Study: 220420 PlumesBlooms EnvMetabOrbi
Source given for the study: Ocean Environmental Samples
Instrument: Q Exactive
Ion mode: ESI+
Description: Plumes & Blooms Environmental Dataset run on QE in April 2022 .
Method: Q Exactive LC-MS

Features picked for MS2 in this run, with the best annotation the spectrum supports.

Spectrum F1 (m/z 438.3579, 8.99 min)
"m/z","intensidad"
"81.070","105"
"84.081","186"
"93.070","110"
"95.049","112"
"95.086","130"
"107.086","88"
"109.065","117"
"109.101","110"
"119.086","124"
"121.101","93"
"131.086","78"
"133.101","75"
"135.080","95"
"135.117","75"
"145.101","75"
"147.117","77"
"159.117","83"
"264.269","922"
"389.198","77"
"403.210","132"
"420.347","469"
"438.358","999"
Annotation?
Composition C26H48NO4+; not identified further.
Peak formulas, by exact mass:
  81.070 = C6H9+
  84.081 = C5H10N+
  93.070 = C7H9+
  95.049 = C6H7O+
  95.086 = C7H11+
  107.086 = C8H11+
  109.065 = C7H9O+
  109.101 = C8H13+
  119.086 = C9H11+
  131.086 = C10H11+
  135.117 = C10H15+
  147.117 = C11H15+
  264.269 = C18H34N+ (C8H14O4 lost)
  420.347 = C26H46NO3+ (H2O lost)
  438.358 = C26H48NO4+ precursor

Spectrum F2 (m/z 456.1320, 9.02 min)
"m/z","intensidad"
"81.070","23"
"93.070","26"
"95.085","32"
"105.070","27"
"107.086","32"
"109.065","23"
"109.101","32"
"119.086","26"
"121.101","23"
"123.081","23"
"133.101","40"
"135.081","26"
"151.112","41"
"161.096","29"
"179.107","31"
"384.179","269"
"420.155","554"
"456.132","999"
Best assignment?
C20H29Cl2NNaO5+; most likely C20H29Cl2NO5 as [M+Na]+. No structure assigned.
Peak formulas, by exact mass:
  81.070 = C6H9+
  93.070 = C7H9+
  95.085 = C7H11+
  105.070 = C8H9+
  107.086 = C8H11+
  109.065 = C7H9O+
  109.101 = C8H13+
  119.086 = C9H11+
  123.081 = C8H11O+
  151.112 = C10H15O+
  161.096 = C11H13O+
  179.107 = C11H15O2+
  420.155 = C20H28ClNNaO5+ (HCl lost)
  456.132 = C20H29Cl2NNaO5+ precursor

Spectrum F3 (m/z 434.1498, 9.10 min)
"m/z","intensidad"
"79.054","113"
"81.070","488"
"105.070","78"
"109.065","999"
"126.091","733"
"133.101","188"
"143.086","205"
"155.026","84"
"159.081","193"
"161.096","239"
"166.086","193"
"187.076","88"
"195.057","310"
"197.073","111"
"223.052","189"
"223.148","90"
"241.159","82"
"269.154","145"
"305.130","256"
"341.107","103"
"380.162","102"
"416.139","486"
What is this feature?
C20H30Cl2NO5+; most likely C20H29Cl2NO5 as [M+H]+. No structure assigned.
Peak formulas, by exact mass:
  79.054 = C6H7+
  81.070 = C6H9+
  105.070 = C8H9+
  109.065 = C7H9O+
  126.091 = C7H12NO+
  143.086 = C11H11+
  155.026 = C8H8ClO+
  159.081 = C11H11O+
  161.096 = C11H13O+
  166.086 = C9H12NO2+
  187.076 = C12H11O2+
  195.057 = C11H12ClO+
  197.073 = C11H14ClO+
  223.052 = C12H12ClO2+
  223.148 = C17H19+
  241.159 = C17H21O+ (C3H9Cl2NO4 lost)
  269.154 = C18H21O2+ (C2H9Cl2NO3 lost)
  305.130 = C18H22ClO2+ (C2H8ClNO3 lost)
  341.107 = C18H23Cl2O2+ (C2H7NO3 lost)
  380.162 = C20H27ClNO4+ (H3ClO lost)
  416.139 = C20H28Cl2NO4+ (H2O lost)

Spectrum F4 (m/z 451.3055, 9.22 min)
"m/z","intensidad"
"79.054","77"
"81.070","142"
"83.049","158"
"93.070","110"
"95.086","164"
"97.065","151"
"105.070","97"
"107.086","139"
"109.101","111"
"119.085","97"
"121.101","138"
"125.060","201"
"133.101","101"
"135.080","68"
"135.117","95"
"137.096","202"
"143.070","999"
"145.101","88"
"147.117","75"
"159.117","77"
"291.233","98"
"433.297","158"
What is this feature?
Composition C26H43O6+; not identified further.
Peak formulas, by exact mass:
  79.054 = C6H7+
  81.070 = C6H9+
  83.049 = C5H7O+
  93.070 = C7H9+
  95.086 = C7H11+
  97.065 = C6H9O+
  105.070 = C8H9+
  107.086 = C8H11+
  109.101 = C8H13+
  119.085 = C9H11+
  125.060 = C7H9O2+
  135.117 = C10H15+
  137.096 = C9H13O+
  143.070 = C7H11O3+
  147.117 = C11H15+
  291.233 = C19H31O2+ (C7H12O4 lost)

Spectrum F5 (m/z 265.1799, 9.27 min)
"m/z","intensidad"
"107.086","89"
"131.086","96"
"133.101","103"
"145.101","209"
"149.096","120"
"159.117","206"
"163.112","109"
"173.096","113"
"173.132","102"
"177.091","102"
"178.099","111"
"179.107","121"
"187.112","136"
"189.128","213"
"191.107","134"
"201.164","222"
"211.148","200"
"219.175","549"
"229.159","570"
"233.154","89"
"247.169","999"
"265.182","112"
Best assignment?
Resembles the [M+H]+ spectrum of Damsin (C=C1C(=O)OC2C1CCC(C)C1CCC(=O)C12C, m/z 249.1485); the precursor differs by +CH4. Formula C16H24O3, [M+H]+. The link is tentative.
Peak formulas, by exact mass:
  107.086 = C8H11+ (C8H14O3 lost)
  131.086 = C10H11+ (C6H14O3 lost)
  149.096 = C10H13O+ (C6H12O2 lost)
  163.112 = C11H15O+ (C5H10O2 lost)
  173.132 = C13H17+ (C3H8O3 lost)
  177.091 = C11H13O2+ (C5H12O lost)
  187.112 = C13H15O+ (C3H10O2 lost)
  189.128 = C13H17O+ (C3H8O2 lost)
  191.107 = C12H15O2+ (C4H10O lost)
  201.164 = C15H21+ (CH2O2 + H2O lost)
  211.148 = C16H19+ (3 H2O lost)
  219.175 = C15H23O+ (CH2O2 lost)
  229.159 = C16H21O+ (2 H2O lost)
  247.169 = C16H23O2+ (H2O lost)
  265.182 = C16H25O3+ precursor

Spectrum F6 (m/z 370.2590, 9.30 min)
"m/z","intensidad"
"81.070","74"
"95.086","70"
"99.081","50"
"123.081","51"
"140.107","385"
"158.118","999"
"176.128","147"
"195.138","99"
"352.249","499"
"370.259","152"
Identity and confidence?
C20H36NO5+; most likely C20H35NO5 as [M+H]+. No structure assigned.
Peak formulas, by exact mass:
  81.070 = C6H9+
  95.086 = C7H11+
  99.081 = C6H11O+
  123.081 = C8H11O+
  140.107 = C8H14NO+
  158.118 = C8H16NO2+
  176.128 = C8H18NO3+ (C12H18O2 lost)
  195.138 = C12H19O2+ (C8H17NO3 lost)
  352.249 = C20H34NO4+ (H2O lost)
  370.259 = C20H36NO5+ precursor

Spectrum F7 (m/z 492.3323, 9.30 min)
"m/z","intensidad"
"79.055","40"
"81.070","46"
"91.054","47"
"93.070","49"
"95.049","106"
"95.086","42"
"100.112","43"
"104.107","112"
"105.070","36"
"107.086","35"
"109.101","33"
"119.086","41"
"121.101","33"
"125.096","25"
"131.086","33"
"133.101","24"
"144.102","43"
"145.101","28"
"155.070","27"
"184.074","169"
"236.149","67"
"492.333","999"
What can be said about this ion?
LDGTS 18:5, C28H45NO6, [M+H]+; lyso-DGTS or lyso-DGTA betaine lipid by its class-specific fragments.
Peak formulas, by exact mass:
  79.055 = C6H7+
  81.070 = C6H9+
  91.054 = C7H7+
  93.070 = C7H9+
  95.049 = C6H7O+
  95.086 = C7H11+
  100.112 = C6H14N+
  105.070 = C8H9+
  107.086 = C8H11+
  109.101 = C8H13+
  119.086 = C9H11+
  125.096 = C8H13O+
  131.086 = C10H11+
  144.102 = C7H14NO2+
  155.070 = C8H11O3+
  236.149 = C10H22NO5+
  492.333 = C28H46NO6+ precursor

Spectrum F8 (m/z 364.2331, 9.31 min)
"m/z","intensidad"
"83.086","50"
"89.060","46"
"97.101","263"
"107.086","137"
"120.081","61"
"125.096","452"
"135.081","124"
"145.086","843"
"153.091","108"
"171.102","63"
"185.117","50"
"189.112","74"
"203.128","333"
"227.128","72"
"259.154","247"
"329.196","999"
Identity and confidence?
C17H34NO7+; most likely C17H30O7 as [M+NH4]+. No structure assigned.
Peak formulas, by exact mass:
  83.086 = C6H11+
  89.060 = C4H9O2+
  97.101 = C7H13+
  107.086 = C8H11+
  125.096 = C8H13O+
  153.091 = C9H13O2+
  171.102 = C9H15O3+ (C8H19NO4 lost)
  185.117 = C10H17O3+ (C7H17NO4 lost)
  189.112 = C9H17O4+ (C8H17NO3 lost)
  203.128 = C10H19O4+ (C7H15NO3 lost)
  259.154 = C13H23O5+ (C4H11NO2 lost)
  329.196 = C17H29O6+ (H2O + NH3 lost)

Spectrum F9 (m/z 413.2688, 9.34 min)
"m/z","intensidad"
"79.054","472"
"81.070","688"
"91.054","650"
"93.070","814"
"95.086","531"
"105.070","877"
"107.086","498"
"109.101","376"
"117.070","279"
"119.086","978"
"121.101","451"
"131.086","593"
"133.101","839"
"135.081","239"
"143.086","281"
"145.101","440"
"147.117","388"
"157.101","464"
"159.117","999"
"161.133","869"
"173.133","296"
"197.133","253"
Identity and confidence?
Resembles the [M+H]+ spectrum of Bufalin (CC12CCC(O)CC1CCC1C2CCC2(C)C(c3ccc(=O)oc3)CCC12O, m/z 387.2530); the precursor differs by +C2H2. So [M+H]+ of C26H36O4. Suggests C2H2 more (two carbons and a double bond). The formula is firmer than the structure.
Peak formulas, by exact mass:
  79.054 = C6H7+
  81.070 = C6H9+
  91.054 = C7H7+
  93.070 = C7H9+
  95.086 = C7H11+
  105.070 = C8H9+
  107.086 = C8H11+
  109.101 = C8H13+
  117.070 = C9H9+
  119.086 = C9H11+
  131.086 = C10H11+
  143.086 = C11H11+
  147.117 = C11H15+
  157.101 = C12H13+
  161.133 = C12H17+
  173.133 = C13H17+
  197.133 = C15H17+

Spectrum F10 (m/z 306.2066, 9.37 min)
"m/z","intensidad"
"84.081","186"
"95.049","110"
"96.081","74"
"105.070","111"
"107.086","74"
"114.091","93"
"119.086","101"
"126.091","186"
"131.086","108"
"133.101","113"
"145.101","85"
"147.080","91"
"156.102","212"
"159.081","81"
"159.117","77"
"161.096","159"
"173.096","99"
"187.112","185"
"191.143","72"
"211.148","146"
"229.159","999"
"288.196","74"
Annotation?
Composition C18H28NO3+; not identified further.
Peak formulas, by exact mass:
  84.081 = C5H10N+
  95.049 = C6H7O+
  96.081 = C6H10N+
  105.070 = C8H9+
  107.086 = C8H11+ (C10H17NO3 lost)
  114.091 = C6H12NO+ (C12H16O2 lost)
  119.086 = C9H11+ (C9H17NO3 lost)
  126.091 = C7H12NO+ (C11H16O2 lost)
  131.086 = C10H11+ (C8H17NO3 lost)
  147.080 = C10H11O+ (C8H17NO2 lost)
  156.102 = C8H14NO2+ (C10H14O lost)
  159.081 = C11H11O+ (C7H17NO2 lost)
  161.096 = C11H13O+ (C7H15NO2 lost)
  173.096 = C12H13O+ (C6H15NO2 lost)
  187.112 = C13H15O+ (C5H13NO2 lost)
  191.143 = C13H19O+ (C5H9NO2 lost)
  211.148 = C16H19+ (C2H9NO3 lost)
  229.159 = C16H21O+ (C2H7NO2 lost)
  288.196 = C18H26NO2+ (H2O lost)

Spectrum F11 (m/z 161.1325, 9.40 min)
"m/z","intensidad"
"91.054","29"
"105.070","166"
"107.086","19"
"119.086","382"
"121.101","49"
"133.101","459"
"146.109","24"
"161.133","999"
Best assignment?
Composition C12H17+; not identified further. May be an in-source fragment of F9.
Peak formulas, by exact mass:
  91.054 = C7H7+ (C5H10 lost)
  105.070 = C8H9+ (C4H8 lost)
  107.086 = C8H11+ (C4H6 lost)
  119.086 = C9H11+ (C3H6 lost)
  161.133 = C12H17+ precursor

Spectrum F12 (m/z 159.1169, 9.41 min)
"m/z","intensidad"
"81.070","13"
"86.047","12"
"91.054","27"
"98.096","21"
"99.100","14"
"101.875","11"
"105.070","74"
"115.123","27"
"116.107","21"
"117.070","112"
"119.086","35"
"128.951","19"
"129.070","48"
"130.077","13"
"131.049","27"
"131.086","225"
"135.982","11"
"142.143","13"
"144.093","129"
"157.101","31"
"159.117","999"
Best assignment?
Composition C12H15+; not identified further.
Peak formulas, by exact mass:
  81.070 = C6H9+ (C6H6 lost)
  91.054 = C7H7+ (C5H8 lost)
  105.070 = C8H9+ (C4H6 lost)
  117.070 = C9H9+ (C3H6 lost)
  119.086 = C9H11+ (C3H4 lost)
  129.070 = C10H9+ (C2H6 lost)
  131.086 = C10H11+ (C2H4 lost)
  144.093 = C11H12+•

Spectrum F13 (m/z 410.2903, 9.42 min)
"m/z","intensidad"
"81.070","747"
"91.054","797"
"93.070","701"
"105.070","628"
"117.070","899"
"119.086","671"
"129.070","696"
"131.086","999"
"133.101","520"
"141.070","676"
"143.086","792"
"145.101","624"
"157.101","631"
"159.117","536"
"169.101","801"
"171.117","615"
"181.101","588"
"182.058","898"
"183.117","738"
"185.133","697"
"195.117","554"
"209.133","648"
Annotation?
C23H40NO5+; most likely C23H36O5 as [M+NH4]+. No structure assigned.
Peak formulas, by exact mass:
  81.070 = C6H9+
  91.054 = C7H7+
  93.070 = C7H9+
  105.070 = C8H9+
  117.070 = C9H9+
  119.086 = C9H11+
  129.070 = C10H9+
  131.086 = C10H11+
  141.070 = C11H9+
  143.086 = C11H11+
  157.101 = C12H13+
  169.101 = C13H13+
  171.117 = C13H15+
  181.101 = C14H13+
  182.058 = C9H10O4+•
  183.117 = C14H15+
  185.133 = C14H17+
  195.117 = C15H15+
  209.133 = C16H17+

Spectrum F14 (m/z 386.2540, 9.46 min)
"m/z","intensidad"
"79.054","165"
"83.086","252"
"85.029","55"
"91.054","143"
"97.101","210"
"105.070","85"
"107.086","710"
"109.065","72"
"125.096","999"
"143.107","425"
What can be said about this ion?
C20H36NO6+; most likely C20H32O6 as [M+NH4]+. No structure assigned.
Peak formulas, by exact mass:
  79.054 = C6H7+
  83.086 = C6H11+
  85.029 = C4H5O2+
  91.054 = C7H7+
  97.101 = C7H13+
  105.070 = C8H9+
  107.086 = C8H11+
  109.065 = C7H9O+
  125.096 = C8H13O+
  143.107 = C8H15O2+

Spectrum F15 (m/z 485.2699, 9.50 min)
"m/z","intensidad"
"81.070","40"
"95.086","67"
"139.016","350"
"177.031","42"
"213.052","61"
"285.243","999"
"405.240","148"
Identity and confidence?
No annotation.

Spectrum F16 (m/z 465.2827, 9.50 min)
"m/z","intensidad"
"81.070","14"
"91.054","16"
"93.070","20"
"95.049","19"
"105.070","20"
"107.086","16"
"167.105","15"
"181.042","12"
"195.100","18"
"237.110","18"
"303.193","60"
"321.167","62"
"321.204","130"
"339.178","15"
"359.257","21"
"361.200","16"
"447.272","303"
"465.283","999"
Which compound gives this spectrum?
C24H42NaO7+; most likely C24H42O7 as [M+Na]+. No structure assigned.
Peak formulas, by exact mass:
  81.070 = C6H9+
  91.054 = C7H7+
  93.070 = C7H9+
  95.049 = C6H7O+
  105.070 = C8H9+
  107.086 = C8H11+
  167.105 = C8H16NaO2+
  195.100 = C9H16NaO3+
  237.110 = C11H18NaO4+
  303.193 = C17H28NaO3+ (C7H14O4 lost)
  321.167 = C16H26NaO5+ (C8H16O2 lost)
  321.204 = C17H30NaO4+ (C7H12O3 lost)
  339.178 = C16H28NaO6+ (C8H14O lost)
  361.200 = C19H30NaO5+ (C5H12O2 lost)
  447.272 = C24H40NaO6+ (H2O lost)
  465.283 = C24H42NaO7+ precursor

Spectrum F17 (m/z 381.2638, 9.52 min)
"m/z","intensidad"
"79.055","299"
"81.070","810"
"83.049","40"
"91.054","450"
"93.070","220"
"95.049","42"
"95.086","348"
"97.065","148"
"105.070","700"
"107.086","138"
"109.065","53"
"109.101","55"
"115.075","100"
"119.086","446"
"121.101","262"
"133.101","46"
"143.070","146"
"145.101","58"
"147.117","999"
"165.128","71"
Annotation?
C22H37O5+; most likely C22H36O5 as [M+H]+. No structure assigned.
Peak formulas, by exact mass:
  79.055 = C6H7+
  81.070 = C6H9+
  83.049 = C5H7O+
  91.054 = C7H7+
  93.070 = C7H9+
  95.049 = C6H7O+
  95.086 = C7H11+
  97.065 = C6H9O+
  105.070 = C8H9+
  107.086 = C8H11+
  109.065 = C7H9O+
  109.101 = C8H13+
  115.075 = C6H11O2+
  119.086 = C9H11+
  143.070 = C7H11O3+
  147.117 = C11H15+
  165.128 = C11H17O+

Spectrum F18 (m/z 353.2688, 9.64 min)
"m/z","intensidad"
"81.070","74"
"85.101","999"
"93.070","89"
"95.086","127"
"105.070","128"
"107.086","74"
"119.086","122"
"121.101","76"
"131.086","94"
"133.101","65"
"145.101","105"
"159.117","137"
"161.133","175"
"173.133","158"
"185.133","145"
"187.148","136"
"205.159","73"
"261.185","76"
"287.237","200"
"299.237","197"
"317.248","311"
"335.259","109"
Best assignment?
C21H37O4+; most likely C21H36O4 as [M+H]+. No structure assigned.
Peak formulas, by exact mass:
  81.070 = C6H9+
  85.101 = C6H13+
  93.070 = C7H9+
  95.086 = C7H11+
  105.070 = C8H9+
  107.086 = C8H11+
  119.086 = C9H11+
  131.086 = C10H11+
  161.133 = C12H17+ (C9H20O4 lost)
  173.133 = C13H17+ (C8H20O4 lost)
  185.133 = C14H17+ (C7H20O4 lost)
  187.148 = C14H19+ (C7H18O4 lost)
  205.159 = C14H21O+ (C7H16O3 lost)
  287.237 = C20H31O+ (CH6O3 lost)
  299.237 = C21H31O+ (3 H2O lost)
  317.248 = C21H33O2+ (2 H2O lost)
  335.259 = C21H35O3+ (H2O lost)

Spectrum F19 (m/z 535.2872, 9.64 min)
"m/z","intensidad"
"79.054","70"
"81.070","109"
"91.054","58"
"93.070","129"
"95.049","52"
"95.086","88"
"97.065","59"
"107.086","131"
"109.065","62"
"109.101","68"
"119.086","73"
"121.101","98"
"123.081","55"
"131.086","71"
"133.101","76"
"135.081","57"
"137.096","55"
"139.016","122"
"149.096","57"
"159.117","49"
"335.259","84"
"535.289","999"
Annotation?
C27H44NaO9+; most likely C27H44O9 as [M+Na]+. No structure assigned. This ion alone may not settle the call.
Peak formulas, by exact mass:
  79.054 = C6H7+
  81.070 = C6H9+
  91.054 = C7H7+
  93.070 = C7H9+
  95.049 = C6H7O+
  95.086 = C7H11+
  97.065 = C6H9O+
  107.086 = C8H11+
  109.065 = C7H9O+
  109.101 = C8H13+
  119.086 = C9H11+
  123.081 = C8H11O+
  131.086 = C10H11+
  137.096 = C9H13O+
  149.096 = C10H13O+
  335.259 = C21H35O3+
  535.289 = C27H44NaO9+ precursor

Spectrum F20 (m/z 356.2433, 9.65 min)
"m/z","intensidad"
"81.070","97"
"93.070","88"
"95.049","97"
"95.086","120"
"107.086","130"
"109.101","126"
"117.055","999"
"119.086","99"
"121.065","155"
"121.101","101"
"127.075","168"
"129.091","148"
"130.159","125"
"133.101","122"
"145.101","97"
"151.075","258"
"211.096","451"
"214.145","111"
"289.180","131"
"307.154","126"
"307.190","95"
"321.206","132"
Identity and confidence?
Composition C19H34NO5+; not identified further.
Peak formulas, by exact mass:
  81.070 = C6H9+
  93.070 = C7H9+
  95.049 = C6H7O+
  95.086 = C7H11+
  107.086 = C8H11+
  109.101 = C8H13+
  117.055 = C5H9O3+
  119.086 = C9H11+
  121.065 = C8H9O+
  127.075 = C7H11O2+
  129.091 = C7H13O2+
  151.075 = C9H11O2+
  211.096 = C11H15O4+ (C8H19NO lost)
  214.145 = C11H20NO3+ (C8H14O2 lost)
  289.180 = C18H25O3+ (CH9NO2 lost)
  307.190 = C18H27O4+ (CH7NO lost)
  321.206 = C19H29O4+ (H2O + NH3 lost)
